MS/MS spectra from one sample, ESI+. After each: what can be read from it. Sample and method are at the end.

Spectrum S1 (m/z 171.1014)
strong (>30%): 93.0703 [C7H9+ loss of C2H6O3] 107.0858 [C8H11+ loss of CH2O2 + H2O] 111.0807 [C7H11O+ loss of C2H4O2] 135.0804 [C9H11O+ loss of 2 H2O] 153.0909 [C9H13O2+ loss of H2O]
medium (5-30%): 79.0548 [C6H7+ loss of C3H8O3] 83.0861 [C6H11+ loss of C3H4O3] 95.0496 [C6H7O+ loss of C3H8O2] 125.0962 [C8H13O+ loss of CH2O2] 148.0184 171.1015 [precursor]
weak (<5%): 55.0186 67.0549 81.0704 83.0497 89.0714 97.0080 109.0650 109.1014 111.0444 117.0701 130.0080
Result: The ion is C9H15O3+. It comes off at 3.7 min.

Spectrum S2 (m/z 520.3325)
strong (>30%): 89.0602 [C4H9O2+] 133.0859 [C6H13O3+]
medium (5-30%): 87.0445 [C4H7O2+] 177.1120 [C8H17O4+] 217.2097 503.3060 [C22H47O12+ loss of NH3] 520.3326 [precursor]
weak (<5%): 107.0707 130.0863 131.0704 [C6H11O3+] 175.0965 [C8H15O4+] 221.1380 [C10H21O5+] 283.1752 415.2536
Result: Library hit: undecaethylene glycol; C22H46O12; [M+NH4]+; OCCOCCOCCOCCOCCOCCOCCOCCOCCOCCOCCO. No standard was run, so an isomer is possible. Belongs to Organic oxygen compounds / Organooxygen compounds. It comes off at 3.8 min.

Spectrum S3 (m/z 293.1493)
strong (>30%): 86.0969 [C5H12N+] 120.0809 [C8H10N+ loss of C7H11NO4] 180.1017 [C10H14NO2+ loss of C5H7NO2] 293.1502 [precursor]
medium (5-30%): 124.0759 [C7H10NO+ loss of C8H11NO3] 138.0914 [C8H12NO+ loss of C7H9NO3] 159.0804 [C11H11O+ loss of C4H10N2O3] 161.0962 [C11H13O+ loss of C4H8N2O3] 161.1325 [C12H17+ loss of C3H4N2O4] 173.0962 [C12H13O+ loss of C3H8N2O3] 187.0756 [C12H11O2+ loss of C3H10N2O2] 192.1383 [C12H18NO+ loss of C3H3NO3] 201.0908 [C13H13O2+ loss of C2H8N2O2] 203.1069 [C13H15O2+ loss of C2H6N2O2] 205.0861 [C12H13O3+ loss of C3H8N2O] 215.1072 [C14H15O2+ loss of CH6N2O2] 218.8853 218.8989 219.1017 [C13H15O3+ loss of C2H6N2O] 220.1330 [C13H18NO2+ loss of C2H3NO2] 229.0855 [C14H13O3+ loss of CH8N2O] 229.1219 230.1169 232.1330 [C14H18NO2+ loss of CH3NO2] 233.0807 [C13H13O4+ loss of C2H8N2] 233.1171 [C14H17O3+ loss of CH4N2O] 247.0965 [C14H15O4+ loss of CH6N2] 247.1326 247.1446 [C14H19N2O2+ loss of CH2O2] 248.1282 [C14H18NO3+ loss of CH3NO] 266.1391 [C14H20NO4+ loss of HCN] 275.0908 275.1053 275.1399 [C15H19N2O3+ loss of H2O] 276.1230 [C15H18NO4+ loss of NH3]
weak (<5%): 206.1179 [C12H16NO2+ loss of C3H5NO2]
Result: Ion formula probably C15H21N2O4+. It comes off at 3.8 min.

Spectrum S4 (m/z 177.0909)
strong (>30%): 128.9508 146.9612 149.0960 [C10H13O+ loss of CO] 177.0912 [precursor]
medium (5-30%): 55.9352 91.0547 [C7H7+ loss of C4H6O2] 93.0703 [C7H9+ loss of C4H4O2] 105.0702 [C8H9+ loss of C3H4O2] 107.0858 [C8H11+ loss of C3H2O2] 117.0700 [C9H9+ loss of C2H4O2] 119.0857 [C9H11+ loss of C2H2O2] 121.0648 [C8H9O+ loss of C3H4O] 121.1013 [C9H13+ loss of C2O2] 125.9613 131.0855 [C10H11+ loss of CH2O2] 133.1011 [C10H13+ loss of CO2] 135.0805 [C9H11O+ loss of C2H2O] 135.9454 149.0233 149.0597 [C9H9O2+ loss of C2H4] 153.9559 158.9611 159.0802 [C11H11O+ loss of H2O] 159.1167 169.9770
weak (<5%): 88.9689 103.0545 [C8H7+ loss of C3H6O2] 107.0496 [C7H7O+ loss of C4H6O] 107.9508 119.0495 [C8H7O+ loss of C3H6O] 126.9557 133.0651 [C9H9O+ loss of C2H4O] 135.0439 [C8H7O2+ loss of C3H6] 135.1168 136.0757 144.9661
Result: The ion is C11H13O2+. It comes off at 3.8 min.

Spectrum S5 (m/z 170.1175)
strong (>30%): 83.0860 [C6H11+ loss of C3H5NO2] 97.1015 [C7H13+ loss of C2H3NO2] 107.0858 [C8H11+ loss of CH5NO2] 124.1121 [C8H14N+ loss of CH2O2] 125.0961 [C8H13O+ loss of CH3NO] 135.0804 [C9H11O+ loss of H2O + NH3] 142.1225 [C8H16NO+ loss of CO] 170.1174 [precursor]
medium (5-30%): 55.0549 [C4H7+ loss of C5H9NO2] 57.0706 [C4H9+ loss of C5H7NO2] 67.0549 [C5H7+ loss of C4H9NO2] 69.0341 [C4H5O+ loss of C5H11NO] 79.0548 [C6H7+ loss of C3H9NO2] 81.0704 [C6H9+ loss of C3H7NO2] 86.0605 [C4H8NO+ loss of C5H8O] 93.0703 [C7H9+ loss of C2H7NO2] 100.0760 [C5H10NO+ loss of C4H6O] 100.1124 [C6H14N+ loss of C3H2O2] 109.1014 [C8H13+ loss of CH3NO2] 128.9508 146.9612 152.1069 [C9H14NO+ loss of H2O] 153.0909 [C9H13O2+ loss of NH3]
weak (<5%): 55.0185 58.0658 69.0705 [C5H9+ loss of C4H7NO2] 72.0450 82.0656 83.0497 84.0813 91.0546 111.0807 [C7H11O+ loss of C2H5NO] 117.0700 [C9H9+ loss of 2 H2O + NH3]
Result: The ion is C9H16NO2+. It comes off at 3.8 min.

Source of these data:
Organism listed for the study: Synechococcus and Environmental
Mass spectrometer: Q-Exactive HF
Preparation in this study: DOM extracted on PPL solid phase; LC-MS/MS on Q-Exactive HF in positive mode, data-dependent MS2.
Study design: An interlaboratory comparison of dissolved organic matter (DOM) samples analysed by LC-MS/MS in one lab. Samples include environmental and Synechococcus-derived DOM extracts, with dilution or mixing series, plus blanks and a QC mix.
Method: Q-Exactive HF, positive mode, MS2
Data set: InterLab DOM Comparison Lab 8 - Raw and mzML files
